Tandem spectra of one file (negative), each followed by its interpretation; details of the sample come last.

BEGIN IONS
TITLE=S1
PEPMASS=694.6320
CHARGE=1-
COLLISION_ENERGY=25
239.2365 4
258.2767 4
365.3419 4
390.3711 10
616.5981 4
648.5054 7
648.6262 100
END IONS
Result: The ion is C43H84NO5-. Class: Sphingolipids. (p = 1.00). It comes off at 14.1 min.
Peaks: 390.3711 = C26H48NO-; 616.5981 = C41H78NO2- (C2H6O3 lost); 648.6262 = C42H82NO3- (CH2O2 lost)

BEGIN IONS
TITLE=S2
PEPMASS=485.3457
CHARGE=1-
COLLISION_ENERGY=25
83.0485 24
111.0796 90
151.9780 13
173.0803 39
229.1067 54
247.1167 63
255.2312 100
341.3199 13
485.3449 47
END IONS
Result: The ion is C27H49O7-. Class: Glycerolipids. (p = 0.99). It comes off at 15.8 min.
Peaks: 173.0803 = C8H13O4-; 229.1067 = C11H17O5-; 247.1167 = C11H19O6-; 255.2312 = C16H31O2-; 341.3199 = C25H41-; 485.3449 = precursor

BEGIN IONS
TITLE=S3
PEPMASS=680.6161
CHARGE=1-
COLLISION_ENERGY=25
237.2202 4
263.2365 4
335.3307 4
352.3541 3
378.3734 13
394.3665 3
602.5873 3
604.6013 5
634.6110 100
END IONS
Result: The ion is C42H82NO5-. Class: Sphingolipids. (p = 1.00). It comes off at 14.4 min.
Peaks: 237.2202 = C16H29O-; 263.2365 = C18H31O-; 604.6013 = C40H78NO2- (C2H4O3 lost); 634.6110 = C41H80NO3- (CH2O2 lost)

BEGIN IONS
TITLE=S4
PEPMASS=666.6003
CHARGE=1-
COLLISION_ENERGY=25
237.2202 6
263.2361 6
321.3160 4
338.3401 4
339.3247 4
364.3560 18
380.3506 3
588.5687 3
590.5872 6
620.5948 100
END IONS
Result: The ion is C41H80NO5-. Class: Sphingolipids. (p = 1.00). It comes off at 13.8 min.
Peaks: 237.2202 = C16H29O-; 263.2361 = C18H31O-; 338.3401 = C22H44NO-; 364.3560 = C24H46NO-; 620.5948 = C40H78NO3- (CH2O2 lost)

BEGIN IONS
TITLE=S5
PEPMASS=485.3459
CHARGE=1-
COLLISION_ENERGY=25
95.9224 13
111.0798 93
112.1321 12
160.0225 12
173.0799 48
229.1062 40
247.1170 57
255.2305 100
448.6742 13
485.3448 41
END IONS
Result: The ion is C27H49O7-. Class: Glycerolipids. (p = 0.99). It comes off at 17.7 min.
Peaks: 111.0798 = C7H11O-; 173.0799 = C8H13O4-; 229.1062 = C11H17O5-; 247.1170 = C11H19O6-; 255.2305 = C16H31O2-; 485.3448 = precursor

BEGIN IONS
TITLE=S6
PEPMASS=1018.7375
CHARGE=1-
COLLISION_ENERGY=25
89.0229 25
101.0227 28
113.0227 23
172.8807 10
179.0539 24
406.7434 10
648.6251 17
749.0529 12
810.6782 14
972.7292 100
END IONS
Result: The ion is C55H104NO15-. Class: Sphingolipids. (p = 0.99). It comes off at 13.5 min.
Peaks: 89.0229 = C3H5O3-; 101.0227 = C4H5O3-; 113.0227 = C5H5O3-; 179.0539 = C6H11O6-; 648.6251 = C42H82NO3-; 810.6782 = C48H92NO8-; 972.7292 = C54H102NO13- (CH2O2 lost)

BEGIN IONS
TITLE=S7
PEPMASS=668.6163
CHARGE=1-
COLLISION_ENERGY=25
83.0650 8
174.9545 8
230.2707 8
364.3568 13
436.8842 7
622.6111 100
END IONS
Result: The ion is C41H82NO5-. Class: Sphingolipids. (p = 0.99). It comes off at 14.2 min.
Peaks: 364.3568 = C24H46NO-; 622.6111 = C40H80NO3- (CH2O2 lost)

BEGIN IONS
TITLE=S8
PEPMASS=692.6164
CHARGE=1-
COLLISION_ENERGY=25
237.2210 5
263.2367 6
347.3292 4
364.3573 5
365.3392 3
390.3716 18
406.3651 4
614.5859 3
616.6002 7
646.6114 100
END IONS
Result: The ion is C43H82NO5-. Class: Sphingolipids. (p = 1.00). It comes off at 13.7 min.
Peaks: 237.2210 = C16H29O-; 263.2367 = C18H31O-; 390.3716 = C26H48NO-; 406.3651 = C26H48NO2-; 616.6002 = C41H78NO2- (C2H4O3 lost); 646.6114 = C42H80NO3- (CH2O2 lost)

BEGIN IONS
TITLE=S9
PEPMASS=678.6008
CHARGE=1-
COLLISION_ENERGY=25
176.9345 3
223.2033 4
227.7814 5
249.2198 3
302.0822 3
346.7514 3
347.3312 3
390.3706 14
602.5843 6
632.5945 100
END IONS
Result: The ion is C42H80NO5-. Class: Sphingolipids. (p = 1.00). It comes off at 13.2 min.
Peaks: 390.3706 = C26H48NO-; 602.5843 = C40H76NO2- (C2H4O3 lost); 632.5945 = C41H78NO3- (CH2O2 lost)

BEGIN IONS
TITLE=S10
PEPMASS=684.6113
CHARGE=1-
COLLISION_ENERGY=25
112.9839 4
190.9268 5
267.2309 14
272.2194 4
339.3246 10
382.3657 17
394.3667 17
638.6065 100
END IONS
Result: The ion is C41H82NO6-. Class: Sphingolipids. (p = 1.00). It comes off at 13.3 min.
Peaks: 267.2309 = C17H31O2-; 339.3246 = C22H43O2-; 382.3657 = C24H48NO2-; 394.3667 = C25H48NO2-; 638.6065 = C40H80NO4- (CH2O2 lost)

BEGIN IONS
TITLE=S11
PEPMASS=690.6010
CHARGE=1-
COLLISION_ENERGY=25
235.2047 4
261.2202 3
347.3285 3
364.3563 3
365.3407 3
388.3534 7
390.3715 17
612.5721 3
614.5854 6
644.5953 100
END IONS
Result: The ion is C43H80NO5-. (p = 1.00). It comes off at 12.8 min.
Peaks: 390.3715 = C26H48NO-; 614.5854 = C41H76NO2- (C2H4O3 lost); 644.5953 = C42H78NO3- (CH2O2 lost)

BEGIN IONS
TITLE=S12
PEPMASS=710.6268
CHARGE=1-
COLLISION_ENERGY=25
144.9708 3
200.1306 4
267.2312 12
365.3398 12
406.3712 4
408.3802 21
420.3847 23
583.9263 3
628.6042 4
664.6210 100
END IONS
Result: The ion is C43H84NO6-. Class: Sphingolipids. (p = 1.00). It comes off at 13.2 min.
Peaks: 267.2312 = C17H31O2-; 365.3398 = C24H45O2-; 664.6210 = C42H82NO4- (CH2O2 lost)

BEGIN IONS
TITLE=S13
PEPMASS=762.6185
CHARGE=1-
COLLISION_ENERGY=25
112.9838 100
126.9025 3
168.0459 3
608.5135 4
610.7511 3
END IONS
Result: The ion is C44H85NNaO7-. Another ion of the same compound would help confirm this. (p = 0.94). It comes off at 14.8 min.
Peaks: 112.9838 = C2H2NaO4-

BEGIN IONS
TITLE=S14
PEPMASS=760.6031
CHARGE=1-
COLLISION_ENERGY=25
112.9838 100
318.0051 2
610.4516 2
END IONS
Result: The ion is C44H83NNaO7-. Another ion of the same compound would help confirm this. (p = 0.96). It comes off at 13.8 min.
Peaks: 112.9838 = C2H2NaO4-

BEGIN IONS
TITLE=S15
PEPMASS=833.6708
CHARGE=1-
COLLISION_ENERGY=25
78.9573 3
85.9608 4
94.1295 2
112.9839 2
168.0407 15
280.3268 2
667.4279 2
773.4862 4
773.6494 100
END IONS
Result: Fragments are those of a sphingomyelin. Mass fits SM 40:0;O2, C45H93N2O6P, as [M+HCOO]-. It comes off at 12.9 min.
Peaks: 168.0407 = C8H8O4-•; 773.6494 = C44H90N2O6P- (C2H4O2 lost)

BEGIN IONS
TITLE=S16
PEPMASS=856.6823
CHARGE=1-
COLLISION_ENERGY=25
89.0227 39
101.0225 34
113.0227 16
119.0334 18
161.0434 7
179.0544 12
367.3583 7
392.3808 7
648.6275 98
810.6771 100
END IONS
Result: The ion is C49H94NO10-. (p = 0.99). It comes off at 13.8 min.
Peaks: 113.0227 = C5H5O3-; 119.0334 = C4H7O4-; 161.0434 = C6H9O5-; 179.0544 = C6H11O6-; 648.6275 = C42H82NO3-; 810.6771 = C48H92NO8- (CH2O2 lost)

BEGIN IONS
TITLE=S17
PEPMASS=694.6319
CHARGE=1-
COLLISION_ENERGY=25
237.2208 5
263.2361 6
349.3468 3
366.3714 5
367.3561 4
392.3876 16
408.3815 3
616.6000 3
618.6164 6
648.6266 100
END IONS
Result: The ion is C43H84NO5-. Class: Sphingolipids. (p = 1.00). It comes off at 14.8 min.
Peaks: 237.2208 = C16H29O-; 263.2361 = C18H31O-; 366.3714 = C24H48NO-; 392.3876 = C26H50NO-; 618.6164 = C41H80NO2- (C2H4O3 lost); 648.6266 = C42H82NO3- (CH2O2 lost)

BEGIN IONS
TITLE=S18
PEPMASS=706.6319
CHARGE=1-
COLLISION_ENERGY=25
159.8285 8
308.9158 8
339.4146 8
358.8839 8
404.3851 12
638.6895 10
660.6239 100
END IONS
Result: The ion is C44H84NO5-. (p = 0.92). It comes off at 14.3 min.
Peaks: 660.6239 = C43H82NO3- (CH2O2 lost)

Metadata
Sample origin: Mus musculus
Acquired on: Thermo Q Exactive Plus Orbitrap
Study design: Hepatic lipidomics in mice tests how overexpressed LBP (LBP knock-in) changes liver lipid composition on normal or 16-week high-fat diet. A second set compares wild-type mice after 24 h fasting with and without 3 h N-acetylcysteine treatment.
Sample metadata: genotype: LBP overexpression knock-in (LBP KI/KI); method: negative mode, reversed phase C18; time: 16 weeks; treatment: normal diet; material: liver
Study: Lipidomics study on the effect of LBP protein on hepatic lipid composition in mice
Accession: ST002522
